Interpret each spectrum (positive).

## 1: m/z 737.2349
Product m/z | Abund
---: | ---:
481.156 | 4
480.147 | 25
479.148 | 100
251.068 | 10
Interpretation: Unassigned. RT 368 s.

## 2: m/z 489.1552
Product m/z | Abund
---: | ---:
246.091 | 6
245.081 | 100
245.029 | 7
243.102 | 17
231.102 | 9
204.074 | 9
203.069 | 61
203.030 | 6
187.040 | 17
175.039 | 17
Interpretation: Composition C28H25O8+; not identified further. Class: Coumarins and derivatives. RT 386 s.
Peak assignments: m/z 175.039 C10H7O3+; m/z 187.040 C11H7O3+; m/z 231.102 C14H15O3+; m/z 243.102 C15H15O3+; m/z 245.029 C9H9O8+; m/z 245.081 C14H13O4+

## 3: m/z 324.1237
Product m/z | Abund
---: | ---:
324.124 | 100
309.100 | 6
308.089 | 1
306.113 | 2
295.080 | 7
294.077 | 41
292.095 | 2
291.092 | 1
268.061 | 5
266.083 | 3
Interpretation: Composition C19H18NO4+; not identified further. RT 394 s.
Peak assignments: m/z 266.083 C16H12NO3+ loss of C3H6O; m/z 268.061 C15H10NO4+ loss of C4H8; m/z 292.095 C18H14NO3+ loss of CH4O; m/z 294.077 C17H12NO4+ loss of C2H6; m/z 306.113 C19H16NO3+ loss of H2O; m/z 324.124 C19H18NO4+ (precursor)

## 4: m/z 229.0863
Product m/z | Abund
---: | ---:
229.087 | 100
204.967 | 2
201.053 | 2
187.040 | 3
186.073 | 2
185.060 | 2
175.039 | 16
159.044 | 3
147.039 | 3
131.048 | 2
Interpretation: C14H13O3+; most likely C14H12O3 as [M+H]+. No structure assigned. RT 424 s.
Peak assignments: m/z 159.044 C10H7O2+ loss of C4H6O; m/z 175.039 C10H7O3+ loss of C4H6; m/z 185.060 C12H9O2+ loss of C2H4O; m/z 187.040 C11H7O3+ loss of C3H6; m/z 229.087 C14H13O3+ (precursor)
Possible structures for C14H12O3 [M+H]+ (probability): Seselin, CC1(C)C=Cc2c(ccc3ccc(=O)oc23)O1 (0.18); Xanthyletin, CC1(C)C=Cc2cc3ccc(=O)oc3cc2O1 (0.11); none of these (0.71)

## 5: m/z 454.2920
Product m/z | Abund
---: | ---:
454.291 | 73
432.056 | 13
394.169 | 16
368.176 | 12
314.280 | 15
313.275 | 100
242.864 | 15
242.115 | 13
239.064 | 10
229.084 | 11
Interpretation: LPE 16:0, C21H44NO7P, [M+H]+; lysophosphatidylethanolamine by its class-specific fragments. RT 432 s.
Peak assignments: m/z 229.084 C7H18O6P+; m/z 242.115 C8H21NO5P+; m/z 313.275 C19H37O3+ loss of C2H8NO4P; m/z 454.291 C21H45NO7P+ (precursor)

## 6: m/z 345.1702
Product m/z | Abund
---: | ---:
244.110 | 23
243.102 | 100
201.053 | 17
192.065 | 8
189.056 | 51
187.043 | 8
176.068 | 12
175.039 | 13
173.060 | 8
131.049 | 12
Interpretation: C20H25O5+; most likely C20H24O5 as [M+H]+. No structure assigned. RT 433 s.
Peak assignments: m/z 131.049 C9H7O+; m/z 173.060 C11H9O2+ loss of C9H16O3; m/z 175.039 C10H7O3+ loss of C10H18O2; m/z 189.056 C11H9O3+ loss of C9H16O2; m/z 243.102 C15H15O3+ loss of C5H10O2
Possible structures for C20H24O5 [M+H]+ (probability): C=C(C)C(COC(=O)CC(C)C)c1c(OC)ccc2ccc(=O)oc12 (0.07); COc1ccc2ccc(=O)oc2c1CC=C(C)COC(=O)CC(C)C (0.05); none of these (0.88)

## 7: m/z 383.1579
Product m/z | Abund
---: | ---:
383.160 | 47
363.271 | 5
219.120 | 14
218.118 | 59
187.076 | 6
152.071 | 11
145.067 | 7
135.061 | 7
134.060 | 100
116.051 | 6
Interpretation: C21H23N2O5+; most likely C21H22N2O5 as [M+H]+. No structure assigned. RT 435 s.
Peak assignments: m/z 116.051 C8H6N+; m/z 134.060 C8H8NO+; m/z 152.071 C8H10NO2+; m/z 187.076 C12H11O2+ loss of C9H12N2O3; m/z 218.118 C13H16NO2+ loss of C8H7NO3; m/z 383.160 C21H23N2O5+ (precursor)

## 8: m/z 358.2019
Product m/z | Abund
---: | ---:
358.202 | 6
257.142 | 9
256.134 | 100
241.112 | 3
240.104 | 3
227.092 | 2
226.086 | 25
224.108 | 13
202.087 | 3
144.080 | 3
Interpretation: Composition C21H28NO4+; not identified further. RT 450 s.
Peak assignments: m/z 224.108 C15H14NO+ loss of C6H14O3; m/z 226.086 C14H12NO2+ loss of C7H16O2; m/z 256.134 C16H18NO2+ loss of C5H10O2; m/z 358.202 C21H28NO4+ (precursor)

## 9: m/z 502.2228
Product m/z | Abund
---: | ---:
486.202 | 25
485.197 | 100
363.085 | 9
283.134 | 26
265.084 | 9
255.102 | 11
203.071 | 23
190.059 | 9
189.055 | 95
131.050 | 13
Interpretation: C30H32NO6+; most likely C30H28O6 as [M+NH4]+. No structure assigned. Class: Coumarins and derivatives. RT 467 s.
Peak assignments: m/z 131.050 C9H7O+; m/z 189.055 C11H9O3+; m/z 203.071 C12H11O3+; m/z 255.102 C16H15O3+; m/z 283.134 C18H19O3+; m/z 363.085 C21H15O6+ loss of C9H17N; m/z 485.197 C30H29O6+ loss of NH3

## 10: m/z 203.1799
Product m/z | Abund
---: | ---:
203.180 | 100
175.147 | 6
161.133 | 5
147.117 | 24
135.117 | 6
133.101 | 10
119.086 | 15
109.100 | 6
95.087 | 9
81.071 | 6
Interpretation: Composition C15H23+; not identified further. RT 480 s.
Peak assignments: m/z 81.071 C6H9+ loss of C9H14; m/z 95.087 C7H11+ loss of C8H12; m/z 109.100 C8H13+ loss of C7H10; m/z 119.086 C9H11+ loss of C6H12; m/z 133.101 C10H13+ loss of C5H10; m/z 135.117 C10H15+ loss of C5H8; m/z 147.117 C11H15+ loss of C4H8; m/z 161.133 C12H17+ loss of C3H6; m/z 175.147 C13H19+ loss of C2H4; m/z 203.180 C15H23+ (precursor)

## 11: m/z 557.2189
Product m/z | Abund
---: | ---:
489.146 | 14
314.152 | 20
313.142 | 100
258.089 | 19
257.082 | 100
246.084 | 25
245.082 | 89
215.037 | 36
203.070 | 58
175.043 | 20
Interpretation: C33H33O8+; most likely C33H32O8 as [M+H]+. No structure assigned. Class: Coumarins and derivatives. RT 485 s.
Peak assignments: m/z 203.070 C12H11O3+; m/z 245.082 C14H13O4+; m/z 257.082 C15H13O4+; m/z 313.142 C19H21O4+
Possible structures for C33H32O8 [M+H]+ (probability): C=CC(C)(C)c1c2c(c(OC3c4c(ccc5ccc(=O)oc45)OC(C)(C)C3O)c3ccc(=O)oc13)C=CC(C)(C)O2 (0.18); none of these (0.82)

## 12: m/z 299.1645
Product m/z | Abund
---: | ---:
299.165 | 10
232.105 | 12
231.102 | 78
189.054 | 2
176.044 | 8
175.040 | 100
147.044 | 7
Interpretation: Composition C19H23O3+; not identified further. Class: Coumarins and derivatives. RT 486 s.
Peak assignments: m/z 147.044 C9H7O2+ loss of C10H16O; m/z 175.040 C10H7O3+ loss of C9H16; m/z 231.102 C14H15O3+ loss of C5H8; m/z 299.165 C19H23O3+ (precursor)

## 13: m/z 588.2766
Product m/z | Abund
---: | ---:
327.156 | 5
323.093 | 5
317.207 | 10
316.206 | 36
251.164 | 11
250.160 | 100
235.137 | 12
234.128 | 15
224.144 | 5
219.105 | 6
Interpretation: No confident match or formula. RT 553 s.

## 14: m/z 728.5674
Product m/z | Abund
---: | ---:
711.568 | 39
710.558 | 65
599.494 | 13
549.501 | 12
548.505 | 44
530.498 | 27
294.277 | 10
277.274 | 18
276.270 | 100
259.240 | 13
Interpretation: Lipid HexCer 35:2;O3 (C41H77NO9, [M+H]+); chains and positions are not fixed. RT 720 s.
Peak assignments: m/z 276.270 C19H34N+; m/z 530.498 C35H64NO2+ loss of C6H14O7; m/z 548.505 C35H66NO3+ loss of C6H12O6; m/z 549.501 C39H65O+ loss of C2H13NO8; m/z 599.494 C35H67O7+ loss of C6H11NO2; m/z 710.558 C41H76NO8+ loss of H2O

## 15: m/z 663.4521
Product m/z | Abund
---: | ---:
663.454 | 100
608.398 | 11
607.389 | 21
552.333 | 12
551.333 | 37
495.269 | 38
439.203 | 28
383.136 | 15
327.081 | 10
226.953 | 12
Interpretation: Level 3: C42H63O4P | [M+H]+ | Tris(2,4-di-tert-butylphenyl)phosphate or isomer | CC(C)(C)c1ccc(OP(=O)(Oc2ccc(C(C)(C)C)cc2C(C)(C)C)Oc2ccc(C(C)(C)C)cc2C(C)(C)C)c(C(C)(C)C)c1. Class: Organic phosphoric acids and derivatives. RT 859 s.
Peak assignments: m/z 439.203 C26H32O4P+; m/z 495.269 C30H40O4P+ loss of C12H24; m/z 551.333 C34H48O4P+ loss of C8H16; m/z 607.389 C38H56O4P+ loss of C4H8; m/z 663.454 C42H64O4P+ (precursor)

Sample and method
Sample origin: Citrus sinensis
Instrument: maXis 4G
Preparation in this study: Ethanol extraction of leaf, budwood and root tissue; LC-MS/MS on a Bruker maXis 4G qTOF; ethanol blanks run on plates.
Disease rating: 2
Setting: orchard grove
Health: Survivor
Extract: ethanol
Strain: Ruby Red scion
Material: Roots
Genotype: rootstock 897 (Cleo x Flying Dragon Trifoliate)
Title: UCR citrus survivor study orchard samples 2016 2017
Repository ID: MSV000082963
